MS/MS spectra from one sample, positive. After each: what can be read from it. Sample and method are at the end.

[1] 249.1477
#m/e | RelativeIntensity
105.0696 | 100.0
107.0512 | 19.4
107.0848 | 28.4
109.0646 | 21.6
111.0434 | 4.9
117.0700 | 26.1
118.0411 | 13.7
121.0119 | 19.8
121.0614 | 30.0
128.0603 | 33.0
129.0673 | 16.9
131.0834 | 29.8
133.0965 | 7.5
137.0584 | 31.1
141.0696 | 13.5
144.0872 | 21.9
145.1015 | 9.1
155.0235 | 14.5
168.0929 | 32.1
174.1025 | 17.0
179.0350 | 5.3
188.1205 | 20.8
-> Ion formula C15H21O3+; adduct and structure open. Confidence 1.00. Retention 7.1 min.
Peak assignments: 105.0696 C8H9+ loss of C7H12O3; 107.0848 C8H11+ loss of C7H10O3; 109.0646 C7H9O+ loss of C8H12O2; 111.0434 C6H7O2+ loss of C9H14O; 117.0700 C9H9+ loss of C6H12O3; 118.0411 C8H6O+•; 137.0584 C8H9O2+ loss of C7H12O; 168.0929 C13H12+•; 174.1025 C12H14O+•

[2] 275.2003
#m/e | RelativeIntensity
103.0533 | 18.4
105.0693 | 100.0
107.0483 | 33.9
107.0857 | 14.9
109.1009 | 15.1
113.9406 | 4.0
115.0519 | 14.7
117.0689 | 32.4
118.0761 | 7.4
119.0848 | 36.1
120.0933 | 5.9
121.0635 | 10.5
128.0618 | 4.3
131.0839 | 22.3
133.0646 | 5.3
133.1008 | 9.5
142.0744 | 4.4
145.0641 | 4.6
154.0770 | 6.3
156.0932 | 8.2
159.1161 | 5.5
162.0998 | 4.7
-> Ion formula C18H27O2+; adduct and structure open. Confidence 1.00. Retention 7.0 min.
Peak assignments: 103.0533 C8H7+ loss of C10H20O2; 105.0693 C8H9+ loss of C10H18O2; 107.0483 C7H7O+ loss of C11H20O; 107.0857 C8H11+ loss of C10H16O2; 109.1009 C8H13+ loss of C10H14O2; 117.0689 C9H9+ loss of C9H18O2; 119.0848 C9H11+ loss of C9H16O2; 121.0635 C8H9O+ loss of C10H18O; 131.0839 C10H11+ loss of C8H16O2; 133.0646 C9H9O+ loss of C9H18O; 145.0641 C10H9O+ loss of C8H18O; 159.1161 C12H15+ loss of C6H12O2

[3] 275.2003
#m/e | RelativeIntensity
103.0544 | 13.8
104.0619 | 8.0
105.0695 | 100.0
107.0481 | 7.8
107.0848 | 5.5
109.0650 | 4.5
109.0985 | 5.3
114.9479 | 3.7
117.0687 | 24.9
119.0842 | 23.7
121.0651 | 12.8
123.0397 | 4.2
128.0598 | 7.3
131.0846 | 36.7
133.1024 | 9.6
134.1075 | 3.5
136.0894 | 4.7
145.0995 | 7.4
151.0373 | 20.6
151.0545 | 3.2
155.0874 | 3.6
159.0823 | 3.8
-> Ion formula C18H27O2+; adduct and structure open. Confidence 1.00. Retention 7.2 min.
Peak assignments: 103.0544 C8H7+ loss of C10H20O2; 105.0695 C8H9+ loss of C10H18O2; 107.0481 C7H7O+ loss of C11H20O; 107.0848 C8H11+ loss of C10H16O2; 109.0650 C7H9O+ loss of C11H18O; 117.0687 C9H9+ loss of C9H18O2; 119.0842 C9H11+ loss of C9H16O2; 121.0651 C8H9O+ loss of C10H18O; 131.0846 C10H11+ loss of C8H16O2; 145.0995 C11H13+ loss of C7H14O2

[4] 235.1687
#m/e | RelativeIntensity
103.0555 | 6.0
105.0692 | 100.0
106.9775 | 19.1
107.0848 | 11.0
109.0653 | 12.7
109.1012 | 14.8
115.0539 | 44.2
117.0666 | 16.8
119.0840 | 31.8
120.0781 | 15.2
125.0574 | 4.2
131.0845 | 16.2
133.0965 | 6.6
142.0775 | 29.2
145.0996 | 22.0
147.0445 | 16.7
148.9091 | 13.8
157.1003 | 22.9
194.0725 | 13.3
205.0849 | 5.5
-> Ion formula C15H23O2+; adduct and structure open. Confidence 0.99. Retention 7.2 min.
Peak assignments: 105.0692 C8H9+ loss of C7H14O2; 107.0848 C8H11+ loss of C7H12O2; 109.1012 C8H13+ loss of C7H10O2; 115.0539 C9H7+ loss of C6H16O2; 119.0840 C9H11+ loss of C6H12O2; 131.0845 C10H11+ loss of C5H12O2; 145.0996 C11H13+ loss of C4H10O2; 157.1003 C12H13+ loss of C3H10O2

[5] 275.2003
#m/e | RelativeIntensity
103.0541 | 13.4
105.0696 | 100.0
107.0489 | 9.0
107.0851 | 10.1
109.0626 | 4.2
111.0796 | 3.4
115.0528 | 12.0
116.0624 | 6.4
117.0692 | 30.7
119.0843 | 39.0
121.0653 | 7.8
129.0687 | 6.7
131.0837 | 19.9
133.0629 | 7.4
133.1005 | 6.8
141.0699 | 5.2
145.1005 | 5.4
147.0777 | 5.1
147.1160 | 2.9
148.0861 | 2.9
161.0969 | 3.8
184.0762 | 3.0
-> Ion formula C18H27O2+; adduct and structure open. Confidence 1.00. Retention 6.9 min.
Peak assignments: 103.0541 C8H7+ loss of C10H20O2; 105.0696 C8H9+ loss of C10H18O2; 107.0489 C7H7O+ loss of C11H20O; 107.0851 C8H11+ loss of C10H16O2; 115.0528 C9H7+ loss of C9H20O2; 117.0692 C9H9+ loss of C9H18O2; 119.0843 C9H11+ loss of C9H16O2; 129.0687 C10H9+ loss of C8H18O2; 141.0699 C11H9+ loss of C7H18O2; 145.1005 C11H13+ loss of C7H14O2

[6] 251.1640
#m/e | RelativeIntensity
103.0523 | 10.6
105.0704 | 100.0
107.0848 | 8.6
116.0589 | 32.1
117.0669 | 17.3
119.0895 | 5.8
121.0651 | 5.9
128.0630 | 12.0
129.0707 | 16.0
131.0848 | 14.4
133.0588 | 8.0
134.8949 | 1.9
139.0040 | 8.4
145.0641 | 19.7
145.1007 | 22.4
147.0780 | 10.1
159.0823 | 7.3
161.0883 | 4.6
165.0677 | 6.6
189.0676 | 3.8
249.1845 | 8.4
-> Ion formula C15H23O3+; adduct and structure open. Confidence 0.92. Retention 6.7 min.
Peak assignments: 105.0704 C8H9+ loss of C7H14O3; 107.0848 C8H11+ loss of C7H12O3; 121.0651 C8H9O+ loss of C7H14O2; 131.0848 C10H11+ loss of C5H12O3; 145.1007 C11H13+ loss of C4H10O3

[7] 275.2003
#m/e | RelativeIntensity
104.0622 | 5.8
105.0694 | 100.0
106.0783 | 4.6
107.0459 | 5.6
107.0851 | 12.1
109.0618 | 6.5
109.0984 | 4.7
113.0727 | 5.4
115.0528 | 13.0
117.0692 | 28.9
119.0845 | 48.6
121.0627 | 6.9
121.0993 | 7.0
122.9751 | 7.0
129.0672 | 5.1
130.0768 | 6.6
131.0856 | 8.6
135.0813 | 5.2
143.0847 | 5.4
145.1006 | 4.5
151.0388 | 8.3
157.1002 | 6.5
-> Ion formula C18H27O2+; adduct and structure open. Confidence 1.00. Retention 7.1 min.
Peak assignments: 105.0694 C8H9+ loss of C10H18O2; 107.0851 C8H11+ loss of C10H16O2; 115.0528 C9H7+ loss of C9H20O2; 117.0692 C9H9+ loss of C9H18O2; 119.0845 C9H11+ loss of C9H16O2; 131.0856 C10H11+ loss of C8H16O2; 143.0847 C11H11+ loss of C7H16O2; 145.1006 C11H13+ loss of C7H14O2; 157.1002 C12H13+ loss of C6H14O2

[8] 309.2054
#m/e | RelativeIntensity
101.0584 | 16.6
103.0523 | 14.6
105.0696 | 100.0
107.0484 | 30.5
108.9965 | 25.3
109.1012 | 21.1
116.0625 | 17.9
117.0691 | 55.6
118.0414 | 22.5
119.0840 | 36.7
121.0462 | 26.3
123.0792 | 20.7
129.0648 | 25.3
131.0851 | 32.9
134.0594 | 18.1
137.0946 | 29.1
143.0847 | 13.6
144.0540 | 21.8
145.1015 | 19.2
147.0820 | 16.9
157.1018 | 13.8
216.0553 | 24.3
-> Ion formula C18H29O4+; adduct and structure open. Confidence 0.97. Retention 6.8 min.
Peak assignments: 101.0584 C5H9O2+; 105.0696 C8H9+; 107.0484 C7H7O+; 109.1012 C8H13+; 117.0691 C9H9+ loss of C9H20O4; 118.0414 C8H6O+•; 119.0840 C9H11+ loss of C9H18O4; 123.0792 C8H11O+ loss of C10H18O3; 131.0851 C10H11+ loss of C8H18O4; 137.0946 C9H13O+ loss of C9H16O3; 143.0847 C11H11+ loss of C7H18O4

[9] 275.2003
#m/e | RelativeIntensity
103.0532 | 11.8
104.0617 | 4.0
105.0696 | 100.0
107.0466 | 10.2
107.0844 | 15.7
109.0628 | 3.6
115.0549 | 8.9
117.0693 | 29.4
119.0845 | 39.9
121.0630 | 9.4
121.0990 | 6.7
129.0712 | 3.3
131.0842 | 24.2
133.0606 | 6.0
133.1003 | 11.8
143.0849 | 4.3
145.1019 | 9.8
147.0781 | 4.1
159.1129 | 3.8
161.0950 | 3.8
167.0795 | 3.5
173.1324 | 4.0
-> Ion formula C18H27O2+; adduct and structure open. Confidence 1.00. Retention 6.9 min.
Peak assignments: 103.0532 C8H7+ loss of C10H20O2; 105.0696 C8H9+ loss of C10H18O2; 107.0844 C8H11+ loss of C10H16O2; 117.0693 C9H9+ loss of C9H18O2; 119.0845 C9H11+ loss of C9H16O2; 131.0842 C10H11+ loss of C8H16O2; 143.0849 C11H11+ loss of C7H16O2

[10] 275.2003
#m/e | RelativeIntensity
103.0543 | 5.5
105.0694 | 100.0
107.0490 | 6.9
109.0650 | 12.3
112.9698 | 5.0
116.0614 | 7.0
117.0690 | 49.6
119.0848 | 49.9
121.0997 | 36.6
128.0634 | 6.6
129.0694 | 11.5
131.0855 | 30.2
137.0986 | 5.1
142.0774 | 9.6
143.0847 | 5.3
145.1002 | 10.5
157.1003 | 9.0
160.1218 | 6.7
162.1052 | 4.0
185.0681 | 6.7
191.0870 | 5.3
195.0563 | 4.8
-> Ion formula C18H27O2+; adduct and structure open. Confidence 1.00. Retention 7.1 min.
Peak assignments: 103.0543 C8H7+ loss of C10H20O2; 105.0694 C8H9+ loss of C10H18O2; 107.0490 C7H7O+ loss of C11H20O; 109.0650 C7H9O+ loss of C11H18O; 117.0690 C9H9+ loss of C9H18O2; 119.0848 C9H11+ loss of C9H16O2; 129.0694 C10H9+ loss of C8H18O2; 131.0855 C10H11+ loss of C8H16O2; 143.0847 C11H11+ loss of C7H16O2; 145.1002 C11H13+ loss of C7H14O2; 157.1003 C12H13+ loss of C6H14O2

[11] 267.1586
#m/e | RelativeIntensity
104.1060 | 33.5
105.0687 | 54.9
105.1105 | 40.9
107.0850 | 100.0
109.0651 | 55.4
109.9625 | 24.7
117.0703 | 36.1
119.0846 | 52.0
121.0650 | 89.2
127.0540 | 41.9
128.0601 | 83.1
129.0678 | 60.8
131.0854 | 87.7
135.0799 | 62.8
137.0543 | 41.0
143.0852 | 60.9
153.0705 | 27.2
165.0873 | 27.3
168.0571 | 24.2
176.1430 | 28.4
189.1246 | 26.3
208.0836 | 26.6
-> Ion formula C15H23O4+; adduct and structure open. Confidence 1.00. Retention 7.1 min.
Peak assignments: 105.0687 C8H9+ loss of C7H14O4; 107.0850 C8H11+ loss of C7H12O4; 109.0651 C7H9O+ loss of C8H14O3; 119.0846 C9H11+ loss of C6H12O4; 121.0650 C8H9O+ loss of C7H14O3; 127.0540 C10H7+ loss of C5H16O4; 131.0854 C10H11+ loss of C5H12O4; 135.0799 C9H11O+ loss of C6H12O3; 143.0852 C11H11+ loss of C4H12O4

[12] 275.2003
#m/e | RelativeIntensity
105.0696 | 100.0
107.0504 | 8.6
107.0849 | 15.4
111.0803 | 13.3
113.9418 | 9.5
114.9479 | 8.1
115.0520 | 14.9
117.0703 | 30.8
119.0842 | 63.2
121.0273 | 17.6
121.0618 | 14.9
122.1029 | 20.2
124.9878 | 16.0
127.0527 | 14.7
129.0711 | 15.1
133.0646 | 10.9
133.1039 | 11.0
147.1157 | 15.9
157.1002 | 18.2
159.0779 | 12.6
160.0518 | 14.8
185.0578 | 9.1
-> Ion formula C18H27O2+; adduct and structure open. Confidence 0.98. Retention 7.2 min.
Peak assignments: 105.0696 C8H9+ loss of C10H18O2; 107.0849 C8H11+ loss of C10H16O2; 111.0803 C7H11O+ loss of C11H16O; 117.0703 C9H9+ loss of C9H18O2; 119.0842 C9H11+ loss of C9H16O2; 121.0273 C7H5O2+ loss of C11H22; 127.0527 C10H7+ loss of C8H20O2; 133.0646 C9H9O+ loss of C9H18O; 147.1157 C11H15+ loss of C7H12O2; 157.1002 C12H13+ loss of C6H14O2

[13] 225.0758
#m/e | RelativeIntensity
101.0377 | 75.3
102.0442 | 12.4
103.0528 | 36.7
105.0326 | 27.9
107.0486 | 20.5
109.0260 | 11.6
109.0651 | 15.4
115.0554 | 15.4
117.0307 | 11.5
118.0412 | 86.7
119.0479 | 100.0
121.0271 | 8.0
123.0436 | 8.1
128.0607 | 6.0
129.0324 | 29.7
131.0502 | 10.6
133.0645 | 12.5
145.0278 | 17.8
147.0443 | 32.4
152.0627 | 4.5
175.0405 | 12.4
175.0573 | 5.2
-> Ion C11H13O5+, likely [M+H]+ of C11H12O5; structure open. Confidence 0.96. Retention 6.6 min.
Peak assignments: 101.0377 C8H5+ loss of C3H8O5; 103.0528 C8H7+ loss of C3H6O5; 105.0326 C7H5O+ loss of C4H8O4; 107.0486 C7H7O+ loss of C4H6O4; 109.0651 C7H9O+ loss of C4H4O4; 118.0412 C8H6O+•; 119.0479 C8H7O+ loss of C3H6O4; 121.0271 C7H5O2+ loss of C4H8O3; 123.0436 C7H7O2+ loss of C4H6O3; 129.0324 C9H5O+ loss of C2H8O4; 133.0645 C9H9O+ loss of C2H4O4; 145.0278 C9H5O2+ loss of C2H8O3; 147.0443 C9H7O2+ loss of C2H6O3

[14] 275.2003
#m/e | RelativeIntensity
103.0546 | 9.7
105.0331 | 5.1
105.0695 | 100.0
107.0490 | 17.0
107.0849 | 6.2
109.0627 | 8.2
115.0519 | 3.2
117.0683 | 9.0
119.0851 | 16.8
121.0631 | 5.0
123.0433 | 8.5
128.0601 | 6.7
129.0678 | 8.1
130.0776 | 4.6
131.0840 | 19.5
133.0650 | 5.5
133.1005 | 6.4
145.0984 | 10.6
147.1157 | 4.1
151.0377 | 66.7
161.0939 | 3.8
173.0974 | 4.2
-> Ion formula C18H27O2+; adduct and structure open. This ion alone may not settle the call. Confidence 0.95. Retention 6.9 min.
Peak assignments: 103.0546 C8H7+ loss of C10H20O2; 105.0331 C7H5O+ loss of C11H22O; 105.0695 C8H9+ loss of C10H18O2; 107.0490 C7H7O+ loss of C11H20O; 107.0849 C8H11+ loss of C10H16O2; 117.0683 C9H9+ loss of C9H18O2; 119.0851 C9H11+ loss of C9H16O2; 123.0433 C7H7O2+ loss of C11H20; 131.0840 C10H11+ loss of C8H16O2; 133.0650 C9H9O+ loss of C9H18O; 147.1157 C11H15+ loss of C7H12O2

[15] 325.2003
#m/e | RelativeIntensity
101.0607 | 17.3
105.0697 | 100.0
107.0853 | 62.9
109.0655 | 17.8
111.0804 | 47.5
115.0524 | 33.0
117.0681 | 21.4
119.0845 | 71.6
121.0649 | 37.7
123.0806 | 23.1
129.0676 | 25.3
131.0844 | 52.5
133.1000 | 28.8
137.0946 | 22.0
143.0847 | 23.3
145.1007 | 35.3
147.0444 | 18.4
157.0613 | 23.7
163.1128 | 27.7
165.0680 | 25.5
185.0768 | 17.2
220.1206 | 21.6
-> Ion formula C18H29O5+; adduct and structure open. Confidence 0.94. Retention 6.8 min.
Peak assignments: 105.0697 C8H9+; 107.0853 C8H11+; 111.0804 C7H11O+; 119.0845 C9H11+; 121.0649 C8H9O+; 123.0806 C8H11O+; 131.0844 C10H11+ loss of C8H18O5; 137.0946 C9H13O+ loss of C9H16O4; 143.0847 C11H11+ loss of C7H18O5; 145.1007 C11H13+ loss of C7H16O5

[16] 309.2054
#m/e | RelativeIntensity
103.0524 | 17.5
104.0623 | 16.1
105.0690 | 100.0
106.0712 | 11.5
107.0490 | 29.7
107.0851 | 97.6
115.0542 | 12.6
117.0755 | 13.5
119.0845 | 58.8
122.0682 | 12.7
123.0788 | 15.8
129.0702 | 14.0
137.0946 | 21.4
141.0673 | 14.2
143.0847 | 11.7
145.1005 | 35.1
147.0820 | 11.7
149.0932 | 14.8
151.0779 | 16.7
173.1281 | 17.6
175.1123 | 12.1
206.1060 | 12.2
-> Ion formula C18H29O4+; adduct and structure open. Confidence 0.98. Retention 7.3 min.
Peak assignments: 104.0623 C8H8+•; 105.0690 C8H9+; 107.0490 C7H7O+; 107.0851 C8H11+; 115.0542 C9H7+ loss of C9H22O4; 119.0845 C9H11+ loss of C9H18O4; 137.0946 C9H13O+ loss of C9H16O3; 143.0847 C11H11+ loss of C7H18O4; 145.1005 C11H13+ loss of C7H16O4

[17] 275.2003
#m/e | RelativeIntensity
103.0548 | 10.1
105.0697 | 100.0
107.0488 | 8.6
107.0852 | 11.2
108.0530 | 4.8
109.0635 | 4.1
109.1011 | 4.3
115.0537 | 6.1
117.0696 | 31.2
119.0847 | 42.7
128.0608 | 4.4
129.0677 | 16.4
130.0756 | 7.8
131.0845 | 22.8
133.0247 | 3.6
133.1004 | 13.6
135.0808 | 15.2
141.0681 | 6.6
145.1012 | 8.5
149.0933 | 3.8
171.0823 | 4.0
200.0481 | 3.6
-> Ion formula C18H27O2+; adduct and structure open. Confidence 1.00. Retention 7.0 min.
Peak assignments: 105.0697 C8H9+ loss of C10H18O2; 107.0488 C7H7O+ loss of C11H20O; 107.0852 C8H11+ loss of C10H16O2; 109.0635 C7H9O+ loss of C11H18O; 109.1011 C8H13+ loss of C10H14O2; 115.0537 C9H7+ loss of C9H20O2; 117.0696 C9H9+ loss of C9H18O2; 119.0847 C9H11+ loss of C9H16O2; 131.0845 C10H11+ loss of C8H16O2; 145.1012 C11H13+ loss of C7H14O2

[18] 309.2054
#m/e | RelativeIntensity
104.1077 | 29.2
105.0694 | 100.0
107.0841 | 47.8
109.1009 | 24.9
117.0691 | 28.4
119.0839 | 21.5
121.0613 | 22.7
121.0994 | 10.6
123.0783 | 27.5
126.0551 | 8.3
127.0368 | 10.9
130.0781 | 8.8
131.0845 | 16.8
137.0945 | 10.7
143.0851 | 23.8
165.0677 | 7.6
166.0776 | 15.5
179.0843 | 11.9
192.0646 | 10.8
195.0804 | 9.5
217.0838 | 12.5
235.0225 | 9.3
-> Ion formula C18H29O4+; adduct and structure open. Confidence 0.98. Retention 6.7 min.
Peak assignments: 105.0694 C8H9+; 107.0841 C8H11+; 109.1009 C8H13+; 117.0691 C9H9+ loss of C9H20O4; 131.0845 C10H11+ loss of C8H18O4; 137.0945 C9H13O+ loss of C9H16O3; 143.0851 C11H11+ loss of C7H18O4; 166.0776 C13H10+•

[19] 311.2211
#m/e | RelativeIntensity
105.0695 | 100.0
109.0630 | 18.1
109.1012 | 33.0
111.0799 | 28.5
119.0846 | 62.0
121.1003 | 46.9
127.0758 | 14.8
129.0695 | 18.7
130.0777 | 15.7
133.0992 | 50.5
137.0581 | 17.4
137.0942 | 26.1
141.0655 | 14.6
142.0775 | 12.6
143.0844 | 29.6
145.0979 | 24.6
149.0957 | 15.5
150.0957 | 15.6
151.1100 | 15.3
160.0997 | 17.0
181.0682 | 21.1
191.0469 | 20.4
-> Ion formula C18H31O4+; adduct and structure open. Confidence 0.91. Retention 6.9 min.
Peak assignments: 105.0695 C8H9+; 109.1012 C8H13+; 111.0799 C7H11O+; 119.0846 C9H11+ loss of C9H20O4; 129.0695 C10H9+ loss of C8H22O4; 130.0777 C10H10+•; 137.0581 C8H9O2+ loss of C10H22O2; 142.0775 C11H10+•; 143.0844 C11H11+ loss of C7H20O4; 149.0957 C10H13O+ loss of C8H18O3

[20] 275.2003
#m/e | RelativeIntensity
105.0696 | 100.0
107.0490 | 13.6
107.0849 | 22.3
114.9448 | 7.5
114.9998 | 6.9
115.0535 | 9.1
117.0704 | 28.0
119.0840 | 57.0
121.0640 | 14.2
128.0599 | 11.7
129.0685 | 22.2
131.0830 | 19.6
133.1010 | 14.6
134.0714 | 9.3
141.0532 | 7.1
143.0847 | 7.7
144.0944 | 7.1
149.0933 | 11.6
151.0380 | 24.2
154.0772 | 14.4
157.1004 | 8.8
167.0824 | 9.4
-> Ion formula C18H27O2+; adduct and structure open. Confidence 1.00. Retention 7.2 min.
Peak assignments: 105.0696 C8H9+ loss of C10H18O2; 107.0490 C7H7O+ loss of C11H20O; 107.0849 C8H11+ loss of C10H16O2; 115.0535 C9H7+ loss of C9H20O2; 119.0840 C9H11+ loss of C9H16O2; 121.0640 C8H9O+ loss of C10H18O; 129.0685 C10H9+ loss of C8H18O2; 143.0847 C11H11+ loss of C7H16O2; 157.1004 C12H13+ loss of C6H14O2

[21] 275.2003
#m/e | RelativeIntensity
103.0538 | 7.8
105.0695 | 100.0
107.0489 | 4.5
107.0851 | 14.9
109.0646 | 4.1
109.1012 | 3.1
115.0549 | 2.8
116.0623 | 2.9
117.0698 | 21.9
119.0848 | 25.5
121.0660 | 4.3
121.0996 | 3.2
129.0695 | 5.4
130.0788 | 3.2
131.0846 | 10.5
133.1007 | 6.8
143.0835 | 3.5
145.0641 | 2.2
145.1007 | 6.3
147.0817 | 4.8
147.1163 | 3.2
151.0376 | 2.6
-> Ion formula C18H27O2+; adduct and structure open. Confidence 1.00. Retention 6.9 min.
Peak assignments: 103.0538 C8H7+ loss of C10H20O2; 105.0695 C8H9+ loss of C10H18O2; 107.0489 C7H7O+ loss of C11H20O; 107.0851 C8H11+ loss of C10H16O2; 109.0646 C7H9O+ loss of C11H18O; 117.0698 C9H9+ loss of C9H18O2; 119.0848 C9H11+ loss of C9H16O2; 129.0695 C10H9+ loss of C8H18O2; 131.0846 C10H11+ loss of C8H16O2; 145.1007 C11H13+ loss of C7H14O2

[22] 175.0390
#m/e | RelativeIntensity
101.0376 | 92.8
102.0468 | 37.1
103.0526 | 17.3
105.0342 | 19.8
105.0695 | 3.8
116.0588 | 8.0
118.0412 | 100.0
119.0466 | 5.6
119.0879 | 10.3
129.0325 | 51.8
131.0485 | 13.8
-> Ion formula C10H7O3+; adduct and structure open. Confidence 0.98. Retention 6.6 min.
Peak assignments: 101.0376 C8H5+ loss of C2H2O3; 102.0468 C8H6+•; 118.0412 C8H6O+•; 129.0325 C9H5O+ loss of CH2O2; 131.0485 C9H7O+ loss of CO2

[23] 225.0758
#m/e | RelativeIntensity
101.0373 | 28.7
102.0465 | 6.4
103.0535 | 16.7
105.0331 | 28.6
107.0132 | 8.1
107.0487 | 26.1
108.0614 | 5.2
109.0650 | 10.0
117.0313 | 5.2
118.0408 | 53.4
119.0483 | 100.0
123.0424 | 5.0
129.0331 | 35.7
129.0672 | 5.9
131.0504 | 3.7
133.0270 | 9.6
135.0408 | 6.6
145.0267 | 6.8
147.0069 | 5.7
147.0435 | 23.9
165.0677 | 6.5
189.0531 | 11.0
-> Ion C11H13O5+, likely [M+H]+ of C11H12O5; structure open. Confidence 0.96. Retention 6.6 min.
Peak assignments: 101.0373 C8H5+ loss of C3H8O5; 103.0535 C8H7+ loss of C3H6O5; 105.0331 C7H5O+ loss of C4H8O4; 107.0487 C7H7O+ loss of C4H6O4; 109.0650 C7H9O+ loss of C4H4O4; 118.0408 C8H6O+•; 119.0483 C8H7O+ loss of C3H6O4; 129.0331 C9H5O+ loss of C2H8O4; 133.0270 C8H5O2+ loss of C3H8O3; 145.0267 C9H5O2+ loss of C2H8O3; 147.0435 C9H7O2+ loss of C2H6O3; 189.0531 C11H9O3+ loss of 2 H2O

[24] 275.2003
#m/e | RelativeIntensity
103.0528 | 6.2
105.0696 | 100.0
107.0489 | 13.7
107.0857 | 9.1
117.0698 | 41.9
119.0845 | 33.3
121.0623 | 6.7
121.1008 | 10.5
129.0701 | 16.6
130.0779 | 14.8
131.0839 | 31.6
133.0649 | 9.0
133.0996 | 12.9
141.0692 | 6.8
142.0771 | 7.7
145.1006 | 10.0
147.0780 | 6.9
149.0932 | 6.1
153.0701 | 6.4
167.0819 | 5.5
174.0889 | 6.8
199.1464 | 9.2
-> Ion formula C18H27O2+; adduct and structure open. Confidence 1.00. Retention 7.0 min.
Peak assignments: 103.0528 C8H7+ loss of C10H20O2; 105.0696 C8H9+ loss of C10H18O2; 107.0489 C7H7O+ loss of C11H20O; 107.0857 C8H11+ loss of C10H16O2; 117.0698 C9H9+ loss of C9H18O2; 119.0845 C9H11+ loss of C9H16O2; 129.0701 C10H9+ loss of C8H18O2; 130.0779 C10H10+•; 133.0649 C9H9O+ loss of C9H18O; 141.0692 C11H9+ loss of C7H18O2; 145.1006 C11H13+ loss of C7H14O2; 199.1464 C15H19+ loss of C3H8O2

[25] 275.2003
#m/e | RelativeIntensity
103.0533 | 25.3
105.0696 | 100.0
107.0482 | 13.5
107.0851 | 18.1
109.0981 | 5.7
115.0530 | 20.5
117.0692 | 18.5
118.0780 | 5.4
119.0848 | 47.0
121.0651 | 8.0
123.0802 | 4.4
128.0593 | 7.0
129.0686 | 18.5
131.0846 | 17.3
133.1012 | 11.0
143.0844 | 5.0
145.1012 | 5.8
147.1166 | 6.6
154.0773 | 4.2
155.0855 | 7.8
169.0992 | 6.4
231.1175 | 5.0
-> Ion formula C18H27O2+; adduct and structure open. Confidence 1.00. Retention 7.0 min.
Peak assignments: 103.0533 C8H7+ loss of C10H20O2; 105.0696 C8H9+ loss of C10H18O2; 107.0482 C7H7O+ loss of C11H20O; 107.0851 C8H11+ loss of C10H16O2; 115.0530 C9H7+ loss of C9H20O2; 117.0692 C9H9+ loss of C9H18O2; 119.0848 C9H11+ loss of C9H16O2; 121.0651 C8H9O+ loss of C10H18O; 123.0802 C8H11O+ loss of C10H16O; 129.0686 C10H9+ loss of C8H18O2; 131.0846 C10H11+ loss of C8H16O2; 143.0844 C11H11+ loss of C7H16O2; 145.1012 C11H13+ loss of C7H14O2; 147.1166 C11H15+ loss of C7H12O2

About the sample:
Organism or sample type: Oldenlandia diffusa
Acquired on: 6545 Q-TOF LC/MS
Study design: Herbal medicine extract of Oldenlandia diffusa (BHSSC) was prepared with 50% ethanol and profiled by LC-Q-TOF in positive ion mode. Five replicate data-dependent acquisition runs are provided with no comparison groups.
Preparation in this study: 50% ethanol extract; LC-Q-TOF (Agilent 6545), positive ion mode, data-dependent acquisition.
This injection: material: herbal medicine (traditional Chinese medicine) extract; extract: 50% ethanol
Study: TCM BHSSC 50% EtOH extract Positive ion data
